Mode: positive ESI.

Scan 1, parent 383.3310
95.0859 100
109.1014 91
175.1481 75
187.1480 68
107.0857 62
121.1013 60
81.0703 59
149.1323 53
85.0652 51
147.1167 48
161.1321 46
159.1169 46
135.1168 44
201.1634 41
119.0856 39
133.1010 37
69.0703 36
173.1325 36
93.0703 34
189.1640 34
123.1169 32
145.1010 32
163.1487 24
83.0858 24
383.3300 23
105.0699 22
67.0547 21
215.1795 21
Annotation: Putatively 24-oxocholesterol (LMST01010133) (C27H44O2, [M+H-H2O]+): CC(C)C(=O)CCC(C)C1CCC2C3CC=C4CC(O)CCC4(C)C3CCC12C. Class: Steroids and steroid derivatives. Retention 6.0 min.
Peaks: 383.3300: C27H43O+ precursor; 215.1795: C16H23+; 201.1634: C15H21+; 189.1640: C14H21+; 187.1480: C14H19+; 175.1481: C13H19+; 173.1325: C13H17+; 163.1487: C12H19+; 161.1321: C12H17+; 159.1169: C12H15+; 149.1323: C11H17+; 147.1167: C11H15+; 145.1010: C11H13+; 123.1169: C9H15+; 119.0856: C9H11+; 109.1014: C8H13+; 107.0857: C8H11+; 105.0699: C8H9+; 95.0859: C7H11+; 93.0703: C7H9+; 83.0858: C6H11+; 81.0703: C6H9+; 69.0703: C5H9+; 67.0547: C5H7+

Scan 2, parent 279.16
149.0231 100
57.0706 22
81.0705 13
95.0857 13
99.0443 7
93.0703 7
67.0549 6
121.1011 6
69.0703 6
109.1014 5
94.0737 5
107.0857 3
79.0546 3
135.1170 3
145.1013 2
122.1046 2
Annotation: No confident match or formula. Retention 6.0 min.

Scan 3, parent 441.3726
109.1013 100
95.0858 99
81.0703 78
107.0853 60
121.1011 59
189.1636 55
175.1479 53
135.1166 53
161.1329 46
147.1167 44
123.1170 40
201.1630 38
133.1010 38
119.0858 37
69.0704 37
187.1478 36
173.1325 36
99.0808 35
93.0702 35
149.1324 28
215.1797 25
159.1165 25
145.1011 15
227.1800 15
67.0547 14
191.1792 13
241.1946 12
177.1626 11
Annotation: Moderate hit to 22-Hydoxy-2-hopen-1-one, CC(C)(O)C1CCC2(C)C1CCC1(C)C2CCC2C3(C)C(=O)C=CC(C)(C)C3CCC21C; C30H48O2 as [M+H]+. The formula is firmer than the structure. Retention 6.1 min.
Peaks: 215.1797: C16H23+; 201.1630: C15H21+; 191.1792: C14H23+; 189.1636: C14H21+; 187.1478: C14H19+; 175.1479: C13H19+; 173.1325: C13H17+; 161.1329: C12H17+; 159.1165: C12H15+; 149.1324: C11H17+; 147.1167: C11H15+; 145.1011: C11H13+; 123.1170: C9H15+; 119.0858: C9H11+; 109.1013: C8H13+; 107.0853: C8H11+; 95.0858: C7H11+; 93.0702: C7H9+; 81.0703: C6H9+; 69.0704: C5H9+; 67.0547: C5H7+

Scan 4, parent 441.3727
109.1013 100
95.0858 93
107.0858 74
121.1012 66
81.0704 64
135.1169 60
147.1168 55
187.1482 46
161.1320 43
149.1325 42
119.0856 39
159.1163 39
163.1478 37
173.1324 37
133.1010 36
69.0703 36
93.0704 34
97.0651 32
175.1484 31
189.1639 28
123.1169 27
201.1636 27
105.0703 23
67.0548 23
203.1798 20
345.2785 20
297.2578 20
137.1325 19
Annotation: Putatively Protopanaxatriol (C30H52O4, [M+H-2H2O]+): CC(C)=CCCC(C)(O)C1CCC2(C)C1C(O)CC1C3(C)CCC(O)C(C)(C)C3C(O)CC12C. Belongs to Lipids and lipid-like molecules / Prenol lipids. Retention 6.1 min.
Peaks: 201.1636: C15H21+; 189.1639: C14H21+; 187.1482: C14H19+; 175.1484: C13H19+; 173.1324: C13H17+; 163.1478: C12H19+; 161.1320: C12H17+; 159.1163: C12H15+; 149.1325: C11H17+; 147.1168: C11H15+; 123.1169: C9H15+; 119.0856: C9H11+; 109.1013: C8H13+; 107.0858: C8H11+; 105.0703: C8H9+; 95.0858: C7H11+; 93.0704: C7H9+; 81.0704: C6H9+; 69.0703: C5H9+; 67.0548: C5H7+

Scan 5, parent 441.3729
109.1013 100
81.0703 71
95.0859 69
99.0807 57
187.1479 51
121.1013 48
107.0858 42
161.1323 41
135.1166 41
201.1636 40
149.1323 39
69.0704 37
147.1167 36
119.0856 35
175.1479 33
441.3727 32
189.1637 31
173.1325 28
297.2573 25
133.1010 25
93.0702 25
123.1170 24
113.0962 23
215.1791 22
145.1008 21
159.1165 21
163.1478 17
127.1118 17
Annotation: C30H48O2, [M+H]+: 22-Hydoxy-2-hopen-1-one or an isomer (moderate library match). CC(C)(O)C1CCC2(C)C1CCC1(C)C2CCC2C3(C)C(=O)C=CC(C)(C)C3CCC21C. Retention 6.2 min.
Peaks: 441.3727: C30H49O2+ precursor; 215.1791: C16H23+; 201.1636: C15H21+; 189.1637: C14H21+; 187.1479: C14H19+; 175.1479: C13H19+; 173.1325: C13H17+; 163.1478: C12H19+; 161.1323: C12H17+; 159.1165: C12H15+; 149.1323: C11H17+; 147.1167: C11H15+; 145.1008: C11H13+; 123.1170: C9H15+; 119.0856: C9H11+; 109.1013: C8H13+; 107.0858: C8H11+; 95.0859: C7H11+; 93.0702: C7H9+; 81.0703: C6H9+; 69.0704: C5H9+

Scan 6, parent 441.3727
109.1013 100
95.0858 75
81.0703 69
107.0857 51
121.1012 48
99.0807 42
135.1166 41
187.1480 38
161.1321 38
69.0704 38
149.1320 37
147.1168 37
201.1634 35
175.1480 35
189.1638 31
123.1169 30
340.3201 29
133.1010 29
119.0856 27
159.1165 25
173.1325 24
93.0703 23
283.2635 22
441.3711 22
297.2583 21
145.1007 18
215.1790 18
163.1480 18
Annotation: Level 3: C30H48O2 | [M+H]+ | 22-Hydoxy-2-hopen-1-one or isomer | CC(C)(O)C1CCC2(C)C1CCC1(C)C2CCC2C3(C)C(=O)C=CC(C)(C)C3CCC21C. Retention 6.3 min.
Peaks: 441.3711: C30H49O2+ precursor; 215.1790: C16H23+; 201.1634: C15H21+; 189.1638: C14H21+; 187.1480: C14H19+; 175.1480: C13H19+; 173.1325: C13H17+; 163.1480: C12H19+; 161.1321: C12H17+; 159.1165: C12H15+; 149.1320: C11H17+; 147.1168: C11H15+; 145.1007: C11H13+; 123.1169: C9H15+; 119.0856: C9H11+; 109.1013: C8H13+; 107.0857: C8H11+; 95.0858: C7H11+; 93.0703: C7H9+; 81.0703: C6H9+; 69.0704: C5H9+

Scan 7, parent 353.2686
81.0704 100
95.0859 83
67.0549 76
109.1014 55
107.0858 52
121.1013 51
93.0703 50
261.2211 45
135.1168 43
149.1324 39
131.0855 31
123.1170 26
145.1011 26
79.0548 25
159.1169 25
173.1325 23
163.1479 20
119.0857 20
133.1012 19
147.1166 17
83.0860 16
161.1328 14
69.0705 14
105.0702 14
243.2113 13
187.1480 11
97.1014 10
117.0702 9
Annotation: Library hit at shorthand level: MG 18:3 | C21H36O4 | [M+H]+. Class: monoacylglycerol. Retention 6.5 min.
Peaks: 261.2211: C18H29O+ loss of C3H8O3; 243.2113: C18H27+; 187.1480: C14H19+; 173.1325: C13H17+; 163.1479: C12H19+; 161.1328: C12H17+; 159.1169: C12H15+; 149.1324: C11H17+; 147.1166: C11H15+; 145.1011: C11H13+; 131.0855: C10H11+; 123.1170: C9H15+; 119.0857: C9H11+; 117.0702: C9H9+; 109.1014: C8H13+; 107.0858: C8H11+; 105.0702: C8H9+; 97.1014: C7H13+; 95.0859: C7H11+; 93.0703: C7H9+; 83.0860: C6H11+; 81.0704: C6H9+; 79.0548: C6H7+; 69.0705: C5H9+; 67.0549: C5H7+

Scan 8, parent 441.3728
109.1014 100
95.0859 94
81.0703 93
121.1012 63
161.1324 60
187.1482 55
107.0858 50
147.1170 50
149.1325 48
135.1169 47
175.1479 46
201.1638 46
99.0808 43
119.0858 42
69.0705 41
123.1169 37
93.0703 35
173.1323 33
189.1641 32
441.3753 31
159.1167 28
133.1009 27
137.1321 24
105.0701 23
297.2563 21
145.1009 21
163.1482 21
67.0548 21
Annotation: [M+H-2H2O]+, C30H52O4, CC(C)=CCCC(C)(O)C1CCC2(C)C1C(O)CC1C3(C)CCC(O)C(C)(C)C3C(O)CC12C, Protopanaxatriol [level 2]. Belongs to Prenol lipids. Retention 6.6 min.
Peaks: 441.3753: C30H49O2+ precursor; 201.1638: C15H21+; 189.1641: C14H21+; 187.1482: C14H19+; 175.1479: C13H19+; 173.1323: C13H17+; 163.1482: C12H19+; 161.1324: C12H17+; 159.1167: C12H15+; 149.1325: C11H17+; 147.1170: C11H15+; 145.1009: C11H13+; 123.1169: C9H15+; 119.0858: C9H11+; 109.1014: C8H13+; 107.0858: C8H11+; 105.0701: C8H9+; 95.0859: C7H11+; 93.0703: C7H9+; 81.0703: C6H9+; 69.0705: C5H9+; 67.0548: C5H7+

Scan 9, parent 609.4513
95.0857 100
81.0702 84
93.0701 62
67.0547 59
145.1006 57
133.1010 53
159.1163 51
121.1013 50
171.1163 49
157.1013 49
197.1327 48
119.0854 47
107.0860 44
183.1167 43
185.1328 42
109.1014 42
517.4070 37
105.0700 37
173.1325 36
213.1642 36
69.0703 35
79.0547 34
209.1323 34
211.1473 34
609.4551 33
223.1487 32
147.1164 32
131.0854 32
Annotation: Unassigned. Retention 6.7 min.

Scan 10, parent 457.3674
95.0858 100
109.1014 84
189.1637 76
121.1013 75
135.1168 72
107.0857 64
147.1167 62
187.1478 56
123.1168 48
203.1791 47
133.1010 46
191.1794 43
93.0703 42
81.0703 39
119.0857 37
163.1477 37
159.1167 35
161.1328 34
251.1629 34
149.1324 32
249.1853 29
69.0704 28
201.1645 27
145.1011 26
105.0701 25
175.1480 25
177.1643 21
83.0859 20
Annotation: Tentative: Ursolic acid (C30H48O3, [M+H]+), C12(C)CCC(O)C(C)(C)C1CCC1(C)C2CC=C2C3C(C)C(C)CCC3(C(=O)O)CCC21C, or a close isomer. Compound class: Lipids and lipid-like molecules > Prenol lipids. Retention 6.8 min.
Peaks: 203.1791: C15H23+; 201.1645: C15H21+; 191.1794: C14H23+; 189.1637: C14H21+; 187.1478: C14H19+; 177.1643: C13H21+; 175.1480: C13H19+; 163.1477: C12H19+; 161.1328: C12H17+; 159.1167: C12H15+; 149.1324: C11H17+; 147.1167: C11H15+; 145.1011: C11H13+; 123.1168: C9H15+; 119.0857: C9H11+; 109.1014: C8H13+; 107.0857: C8H11+; 105.0701: C8H9+; 95.0858: C7H11+; 93.0703: C7H9+; 83.0859: C6H11+; 81.0703: C6H9+; 69.0704: C5H9+

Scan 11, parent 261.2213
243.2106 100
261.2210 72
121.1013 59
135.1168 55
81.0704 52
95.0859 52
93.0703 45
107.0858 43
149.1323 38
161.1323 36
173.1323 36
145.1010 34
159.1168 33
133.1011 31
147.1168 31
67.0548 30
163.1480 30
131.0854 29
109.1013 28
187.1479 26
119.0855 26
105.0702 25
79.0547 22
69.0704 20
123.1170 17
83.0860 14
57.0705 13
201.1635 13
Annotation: Lipid FA 18:3 (C18H30O2, [M+H-H2O]+), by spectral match. Belongs to fatty acid. Retention 6.9 min.
Peaks: 261.2210: C18H29O+ precursor; 243.2106: C18H27+ loss of H2O; 201.1635: C15H21+ loss of C3H8O; 187.1479: C14H19+ loss of C4H10O; 173.1323: C13H17+ loss of C5H12O; 163.1480: C12H19+ loss of C6H10O; 161.1323: C12H17+; 159.1168: C12H15+; 149.1323: C11H17+; 147.1168: C11H15+; 145.1010: C11H13+; 131.0854: C10H11+; 123.1170: C9H15+; 119.0855: C9H11+; 109.1013: C8H13+; 107.0858: C8H11+; 105.0702: C8H9+; 95.0859: C7H11+; 93.0703: C7H9+; 83.0860: C6H11+; 81.0704: C6H9+; 79.0547: C6H7+; 69.0704: C5H9+; 67.0548: C5H7+; 57.0705: C4H9+

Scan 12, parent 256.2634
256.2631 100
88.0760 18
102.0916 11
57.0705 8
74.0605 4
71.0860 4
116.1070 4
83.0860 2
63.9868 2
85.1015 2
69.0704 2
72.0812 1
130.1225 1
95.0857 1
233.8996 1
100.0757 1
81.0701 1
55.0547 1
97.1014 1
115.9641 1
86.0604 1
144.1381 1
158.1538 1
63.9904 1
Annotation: [M+H]+ of Palmitamide (C16H33NO); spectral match. CCCCCCCCCCCCCCCC(N)=O In shorthand, FA 16:0 amide. Chain isomers are possible. Class: Fatty Acyls. Retention 7.2 min.
Peaks: 256.2631: C16H34NO+ precursor; 158.1538: C9H20NO+ loss of C7H14; 144.1381: C8H18NO+; 130.1225: C7H16NO+; 116.1070: C6H14NO+; 102.0916: C5H12NO+; 100.0757: C5H10NO+; 97.1014: C7H13+; 95.0857: C7H11+; 88.0760: C4H10NO+; 86.0604: C4H8NO+; 85.1015: C6H13+; 83.0860: C6H11+; 81.0701: C6H9+; 74.0605: C3H8NO+; 71.0860: C5H11+; 69.0704: C5H9+; 57.0705: C4H9+; 55.0547: C4H7+

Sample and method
Source: Euphorbiaceae
MS platform: Q-Exactive Plus
Preparation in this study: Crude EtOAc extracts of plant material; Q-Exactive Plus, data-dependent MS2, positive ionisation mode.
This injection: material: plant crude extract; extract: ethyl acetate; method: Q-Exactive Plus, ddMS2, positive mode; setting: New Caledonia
Dataset: New Caledonian Euphorbiaceae part1
